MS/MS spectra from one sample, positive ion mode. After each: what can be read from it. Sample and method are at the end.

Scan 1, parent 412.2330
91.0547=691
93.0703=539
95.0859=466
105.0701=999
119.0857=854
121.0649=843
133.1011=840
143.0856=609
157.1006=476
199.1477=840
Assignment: C21H34NO7+; most likely C21H30O7 as [M+NH4]+. No structure assigned. CE 27.5.
Peak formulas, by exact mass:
  199.1477: C15H19+
  157.1006: C12H13+
  143.0856: C11H11+
  133.1011: C10H13+
  121.0649: C8H9O+
  119.0857: C9H11+
  105.0701: C8H9+
  95.0859: C7H11+
  93.0703: C7H9+
  91.0547: C7H7+

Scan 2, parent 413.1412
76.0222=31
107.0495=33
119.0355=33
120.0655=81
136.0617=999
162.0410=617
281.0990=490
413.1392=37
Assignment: Neutral formula C15H20N6O8 ([M+H]+); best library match N6-Threonylcarbamoyladenosine, SMILES CC(O)C(NC(=O)Nc1ncnc2c1ncn2C1OC(CO)C(O)C1O)C(=O)O. Compound class: Nucleosides, nucleotides, and analogues / Purine nucleosides. CE 27.5.
Peak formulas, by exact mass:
  413.1392: C15H21N6O8+ (precursor)
  281.0990: C10H13N6O4+ (*n1cnc2c(NC(=O)NC(C(=O)O)C(C)O)ncnc21)
  162.0410: C6H4N5O+
  136.0617: C5H6N5+ protonated adenine
  120.0655: C4H10NO3+ (*NC(C(=O)O)C(C)O)
  119.0355: C5H3N4+

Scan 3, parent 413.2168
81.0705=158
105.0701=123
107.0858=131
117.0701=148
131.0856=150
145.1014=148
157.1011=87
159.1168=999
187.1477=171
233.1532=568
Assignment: C21H33O8+; most likely C21H32O8 as [M+H]+. No structure assigned. CE 27.5.
Peak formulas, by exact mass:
  233.1532: C15H21O2+ (loss of C6H12O6)
  187.1477: C14H19+
  159.1168: C12H15+
  157.1011: C12H13+
  145.1014: C11H13+
  131.0856: C10H11+
  117.0701: C9H9+
  107.0858: C8H11+
  105.0701: C8H9+
  81.0705: C6H9+

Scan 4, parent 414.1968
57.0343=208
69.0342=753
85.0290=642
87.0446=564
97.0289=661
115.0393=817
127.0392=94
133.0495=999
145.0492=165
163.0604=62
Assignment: C16H32NO11+; most likely C16H28O11 as [M+NH4]+. No structure assigned. CE 27.5.
Peak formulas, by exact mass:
  163.0604: C6H11O5+
  145.0492: C6H9O4+
  133.0495: C5H9O4+
  127.0392: C6H7O3+
  115.0393: C5H7O3+
  97.0289: C5H5O2+
  87.0446: C4H7O2+
  85.0290: C4H5O2+
  69.0342: C4H5O+
  57.0343: C3H5O+

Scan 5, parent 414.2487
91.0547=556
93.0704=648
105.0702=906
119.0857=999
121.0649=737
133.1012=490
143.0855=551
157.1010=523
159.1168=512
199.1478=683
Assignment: C21H36NO7+; most likely C21H32O7 as [M+NH4]+. No structure assigned. CE 27.5.
Peak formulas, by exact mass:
  199.1478: C15H19+
  159.1168: C12H15+
  157.1010: C12H13+
  143.0855: C11H11+
  133.1012: C10H13+
  121.0649: C8H9O+
  119.0857: C9H11+
  105.0702: C8H9+
  93.0704: C7H9+
  91.0547: C7H7+

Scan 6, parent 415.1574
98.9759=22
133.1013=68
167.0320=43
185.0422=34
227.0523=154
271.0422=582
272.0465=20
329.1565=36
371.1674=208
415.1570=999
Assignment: C17H28NaO10+; most likely C17H28O10 as [M+Na]+. No structure assigned. CE 27.5.
Peak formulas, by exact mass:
  415.1570: C17H28NaO10+ (precursor)
  371.1674: C16H28NaO8+ (loss of CO2)
  329.1565: C14H26NaO7+ (loss of C3H2O3)
  271.0422: C9H12NaO8+ (loss of C8H16O2)
  227.0523: C8H12NaO6+ (loss of C9H16O4)
  185.0422: C6H10NaO5+
  167.0320: C6H8NaO4+
  133.1013: C10H13+
Chance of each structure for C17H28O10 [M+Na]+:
  CCCCCCCC(=O)OC1OC(COC(=O)CC(=O)O)C(O)C(O)C1O (in silico) (19%)
  something else (81%)

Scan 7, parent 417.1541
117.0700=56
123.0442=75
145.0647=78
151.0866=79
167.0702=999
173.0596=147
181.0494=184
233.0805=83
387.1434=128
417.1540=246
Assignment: Ion formula C22H25O8+; adduct and structure open. Class: Furanoid lignans. CE 27.5.
Peak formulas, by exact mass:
  417.1540: C22H25O8+ (precursor)
  387.1434: C21H23O7+ (loss of CH2O)
  233.0805: C13H13O4+ (loss of C9H12O4)
  181.0494: C9H9O4+
  173.0596: C11H9O2+
  167.0702: C9H11O3+
  145.0647: C10H9O+
  123.0442: C7H7O2+
  117.0700: C9H9+
Chance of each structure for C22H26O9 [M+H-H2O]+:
  Ciwujiatone, COc1cc(C(=O)C2COC(c3cc(OC)c(O)c(OC)c3)C2CO)cc(OC)c1O (34%)
  something else (66%)

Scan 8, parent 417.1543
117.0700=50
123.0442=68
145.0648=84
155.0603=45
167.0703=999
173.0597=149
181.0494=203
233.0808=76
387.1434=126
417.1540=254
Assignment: Ion formula C22H25O8+; adduct and structure open. Class: Furanoid lignans. CE 27.5.
Peak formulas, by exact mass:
  417.1540: C22H25O8+ (precursor)
  387.1434: C21H23O7+ (loss of CH2O)
  233.0808: C13H13O4+ (loss of C9H12O4)
  181.0494: C9H9O4+
  173.0597: C11H9O2+
  167.0703: C9H11O3+
  145.0648: C10H9O+
  123.0442: C7H7O2+
  117.0700: C9H9+
Chance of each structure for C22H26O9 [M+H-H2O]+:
  Ciwujiatone, COc1cc(C(=O)C2COC(c3cc(OC)c(O)c(OC)c3)C2CO)cc(OC)c1O (34%)
  something else (66%)

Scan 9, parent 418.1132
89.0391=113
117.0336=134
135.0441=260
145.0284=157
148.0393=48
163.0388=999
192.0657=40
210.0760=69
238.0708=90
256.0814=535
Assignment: Ion formula probably C20H20NO9+. CE 27.5.
Peak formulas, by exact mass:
  256.0814: C11H14NO6+ (loss of C9H6O3)
  238.0708: C11H12NO5+ (loss of C9H8O4)
  210.0760: C10H12NO4+
  192.0657: C10H10NO3+
  163.0388: C9H7O3+
  148.0393: C8H6NO2+
  145.0284: C9H5O2+
  135.0441: C8H7O2+
  117.0336: C8H5O+
  89.0391: C7H5+

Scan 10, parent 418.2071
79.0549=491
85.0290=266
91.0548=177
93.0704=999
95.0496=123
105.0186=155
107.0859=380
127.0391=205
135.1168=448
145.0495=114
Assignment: C19H32NO9+; most likely C19H28O9 as [M+NH4]+. No structure assigned. Class: Prenol lipids. CE 27.5.
Peak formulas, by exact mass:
  145.0495: C6H9O4+
  135.1168: C10H15+
  127.0391: C6H7O3+
  107.0859: C8H11+
  105.0186: C3H5O4+
  95.0496: C6H7O+
  93.0704: C7H9+
  91.0548: C7H7+
  85.0290: C4H5O2+
  79.0549: C6H7+

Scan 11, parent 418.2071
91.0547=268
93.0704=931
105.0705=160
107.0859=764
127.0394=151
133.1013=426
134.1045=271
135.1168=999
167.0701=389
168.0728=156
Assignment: C19H32NO9+; most likely C19H28O9 as [M+NH4]+. No structure assigned. Class: Prenol lipids. CE 27.5.
Peak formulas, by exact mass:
  167.0701: C9H11O3+
  135.1168: C10H15+
  133.1013: C10H13+
  127.0394: C6H7O3+
  107.0859: C8H11+
  105.0705: C8H9+
  93.0704: C7H9+
  91.0547: C7H7+

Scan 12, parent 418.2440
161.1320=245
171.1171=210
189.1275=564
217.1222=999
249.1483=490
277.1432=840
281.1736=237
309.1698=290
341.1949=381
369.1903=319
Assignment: C20H36NO8+; most likely C20H32O8 as [M+NH4]+. No structure assigned. CE 27.5.
Peak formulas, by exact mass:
  369.1903: C19H29O7+ (loss of CH7NO)
  309.1698: C17H25O5+ (loss of C3H11NO3)
  217.1222: C14H17O2+
  189.1275: C13H17O+
  171.1171: C13H15+
  161.1320: C12H17+

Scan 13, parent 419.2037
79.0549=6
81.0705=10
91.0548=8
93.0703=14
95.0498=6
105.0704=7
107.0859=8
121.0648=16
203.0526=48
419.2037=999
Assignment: C21H32NaO7+; most likely C21H32O7 as [M+Na]+. No structure assigned. Class: Prenol lipids. CE 27.5.
Peak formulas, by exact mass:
  419.2037: C21H32NaO7+ (precursor)
  203.0526: C6H12NaO6+
  121.0648: C8H9O+
  107.0859: C8H11+
  105.0704: C8H9+
  95.0498: C6H7O+
  93.0703: C7H9+
  91.0548: C7H7+
  81.0705: C6H9+
  79.0549: C6H7+

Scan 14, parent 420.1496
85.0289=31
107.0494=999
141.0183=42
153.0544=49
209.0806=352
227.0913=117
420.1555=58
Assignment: C17H26NO11+; most likely C17H22O11 as [M+NH4]+. No structure assigned. Class: Organooxygen compounds. CE 27.5.
Peak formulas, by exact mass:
  420.1555: C17H26NO11+ (precursor)
  227.0913: C11H15O5+ (loss of C6H11NO6)
  209.0806: C11H13O4+
  153.0544: C8H9O3+
  141.0183: C6H5O4+
  107.0494: C7H7O+

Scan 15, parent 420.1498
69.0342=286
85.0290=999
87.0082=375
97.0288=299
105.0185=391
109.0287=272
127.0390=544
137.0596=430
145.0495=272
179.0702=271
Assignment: C17H26NO11+; most likely C17H22O11 as [M+NH4]+. No structure assigned. CE 27.5.
Peak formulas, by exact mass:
  179.0702: C10H11O3+
  145.0495: C6H9O4+
  137.0596: C8H9O2+
  127.0390: C6H7O3+
  109.0287: C6H5O2+
  105.0185: C3H5O4+
  97.0288: C5H5O2+
  87.0082: C3H3O3+
  85.0290: C4H5O2+
  69.0342: C4H5O+
Chance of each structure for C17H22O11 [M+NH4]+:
  O=C(O)CC(=O)OCC1OC(OCCc2ccc(O)c(O)c2)C(O)C(O)C1O (in silico) (13%)
  something else (87%)

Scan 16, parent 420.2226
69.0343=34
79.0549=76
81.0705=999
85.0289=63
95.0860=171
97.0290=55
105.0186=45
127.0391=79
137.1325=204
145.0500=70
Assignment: C19H34NO9+; most likely C19H30O9 as [M+NH4]+. No structure assigned. CE 27.5.
Peak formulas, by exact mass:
  145.0500: C6H9O4+
  137.1325: C10H17+
  127.0391: C6H7O3+
  105.0186: C3H5O4+
  97.0290: C5H5O2+
  95.0860: C7H11+
  85.0289: C4H5O2+
  81.0705: C6H9+
  79.0549: C6H7+
Chance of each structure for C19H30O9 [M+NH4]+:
  C=CC(C)(CCC=C(C)C)OC1OC(COC(=O)CC(=O)O)C(O)C(O)C1O (44%)
  CC(C)=CCCC(C)=CCOC1OC(COC(=O)CC(=O)O)C(O)C(O)C1O (33%)
  something else (23%)

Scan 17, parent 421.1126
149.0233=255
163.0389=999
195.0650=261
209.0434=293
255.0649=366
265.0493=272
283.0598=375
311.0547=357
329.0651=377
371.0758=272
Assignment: Ion formula probably C20H21O10+. CE 27.5.
Peak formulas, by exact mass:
  371.0758: C19H15O8+ (loss of CH6O2)
  329.0651: C17H13O7+ (loss of C3H8O3)
  311.0547: C17H11O6+ (loss of C3H10O4)
  283.0598: C16H11O5+ (loss of C4H10O5)
  255.0649: C15H11O4+ (loss of C5H10O6)
  195.0650: C10H11O4+
  163.0389: C9H7O3+
  149.0233: C8H5O3+

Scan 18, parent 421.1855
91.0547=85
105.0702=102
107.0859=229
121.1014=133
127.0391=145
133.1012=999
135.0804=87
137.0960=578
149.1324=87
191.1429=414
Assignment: Ion formula C22H29O8+; adduct and structure open. CE 27.5.
Peak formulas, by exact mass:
  191.1429: C13H19O+
  149.1324: C11H17+
  137.0960: C9H13O+
  135.0804: C9H11O+
  133.1012: C10H13+
  127.0391: C6H7O3+
  121.1014: C9H13+
  107.0859: C8H11+
  105.0702: C8H9+
  91.0547: C7H7+

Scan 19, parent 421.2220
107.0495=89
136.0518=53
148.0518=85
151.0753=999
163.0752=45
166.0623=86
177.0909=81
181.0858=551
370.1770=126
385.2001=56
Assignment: C23H33O7+; most likely C23H32O7 as [M+H]+. No structure assigned. CE 27.5.
Peak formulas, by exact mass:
  370.1770: C22H26O5+•
  181.0858: C10H13O3+
  177.0909: C11H13O2+
  163.0752: C10H11O2+
  151.0753: C9H11O2+
  107.0495: C7H7O+
Chance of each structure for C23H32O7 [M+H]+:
  COc1ccc(CC(CO)C(CO)Cc2cc(OC)c(OC)c(OC)c2)cc1OC (48%)
  something else (52%)

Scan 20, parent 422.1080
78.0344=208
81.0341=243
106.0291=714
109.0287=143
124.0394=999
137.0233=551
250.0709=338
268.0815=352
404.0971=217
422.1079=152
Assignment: Ion formula C19H20NO10+; adduct and structure open. CE 27.5.
Peak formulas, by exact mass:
  422.1079: C19H20NO10+ (precursor)
  404.0971: C19H18NO9+ (loss of H2O)
  268.0815: C12H14NO6+ (loss of C7H6O4)
  250.0709: C12H12NO5+ (loss of C7H8O5)
  137.0233: C7H5O3+
  124.0394: C6H6NO2+
  109.0287: C6H5O2+
  106.0291: C6H4NO+
  81.0341: C5H5O+
  78.0344: C5H4N+
